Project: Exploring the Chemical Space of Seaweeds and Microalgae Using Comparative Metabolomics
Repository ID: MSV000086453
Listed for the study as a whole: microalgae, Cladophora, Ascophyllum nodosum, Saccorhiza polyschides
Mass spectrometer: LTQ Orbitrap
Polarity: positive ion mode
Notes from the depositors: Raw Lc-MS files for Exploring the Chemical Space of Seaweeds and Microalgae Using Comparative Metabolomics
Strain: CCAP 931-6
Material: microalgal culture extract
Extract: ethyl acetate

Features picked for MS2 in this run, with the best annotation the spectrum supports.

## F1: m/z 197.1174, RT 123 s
    93.070/4 C7H9+
    107.086/16 C8H11+ (C3H6O3 lost)
    109.101/1 C8H13+ (C3H4O3 lost)
    119.086/3 C9H11+ (C2H6O3 lost)
    121.065/4 C8H9O+ (C3H8O2 lost)
    133.101/26 C10H13+ (CH2O2 + H2O lost)
    135.117/100 C10H15+ (CH2O3 lost)
    137.060/1 C8H9O2+ (C3H8O lost)
    137.096/4 C9H13O+ (C2H4O2 lost)
    151.112/7 C10H15O+ (CH2O2 lost)
    161.096/65 C11H13O+ (2 H2O lost)
    179.107/22 C11H15O2+ (H2O lost)
    197.117/62 C11H17O3+ (precursor)
What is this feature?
Level 2: Loliolide | C11H16O3 | [M+H]+ | CC1(C)CC(O)CC2(C)OC(=O)C=C12. Belongs to Benzofurans.

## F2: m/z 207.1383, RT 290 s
    105.070/8 C8H9+
    119.086/11 C9H11+ (C4H8O2 lost)
    121.101/9 C9H13+ (C4H6O2 lost)
    123.117/9 C9H15+ (C4H4O2 lost)
    125.848/7
    133.171/6
    139.822/6
    143.086/10 C11H11+ (C2H8O2 lost)
    145.101/25 C11H13+ (C2H6O2 lost)
    147.080/7 C10H11O+ (C3H8O lost)
    147.117/100 C11H15+ (C2H4O2 lost)
    151.097/14
    156.094/16 C12H12+•
    161.133/7 C12H17+ (CH2O2 lost)
    171.116/26 C13H15+ (2 H2O lost)
    174.104/18 C12H14O+•
    189.128/9 C13H17O+ (H2O lost)
    205.069/10
    205.078/39
    205.094/7
    205.162/8
    207.138/53 C13H19O2+ (precursor)
Best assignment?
Composition C13H19O2+; not identified further. Estimated probability 0.96.

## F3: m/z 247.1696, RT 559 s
    117.070/12 C9H9+
    119.085/23 C9H11+
    131.086/27 C10H11+
    133.101/15 C10H13+
    135.081/99 C9H11O+
    145.101/35 C11H13+
    147.080/100 C10H11O+
    159.117/26 C12H15+ (C4H8O2 lost)
    163.148/21 C12H19+ (C4H4O2 lost)
    169.101/24 C13H13+ (C3H10O2 lost)
    173.096/22 C12H13O+ (C4H10O lost)
    173.132/15 C13H17+ (C3H6O2 lost)
    175.148/22 C13H19+ (C3H4O2 lost)
    185.132/21 C14H17+ (C2H6O2 lost)
    187.111/26 C13H15O+ (C3H8O lost)
    187.148/63 C14H19+ (C2H4O2 lost)
    201.164/58 C15H21+ (CH2O2 lost)
    205.063/12
    205.072/35
    205.158/13 C14H21O+ (C2H2O lost)
    211.148/15 C16H19+ (2 H2O lost)
    247.169/31 C16H23O2+ (precursor)
Which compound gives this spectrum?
Composition C16H23O2+; not identified further. Estimated probability 1.00.

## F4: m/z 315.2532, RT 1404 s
    82.968/2
    86.054/2
    94.993/2
    106.947/2
    121.101/2 C9H13+
    139.112/9 C9H15O+
    149.096/3 C10H13O+
    167.107/2 C10H15O2+
    185.117/37 C10H17O3+
    203.128/43 C10H19O4+
    204.987/2
    205.073/13
    205.157/2
    222.784/2
    249.878/2
    258.725/2
    259.190/100 C14H27O4+ (C4H8 lost)
    272.019/2
    274.242/2
    284.066/6
    303.905/2
    312.780/2
What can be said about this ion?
Tentative: Dibutyl sebacate (C18H34O4, [M+H]+), CCCCOC(=O)CCCCCCCCC(=O)OCCCC, or a close isomer.
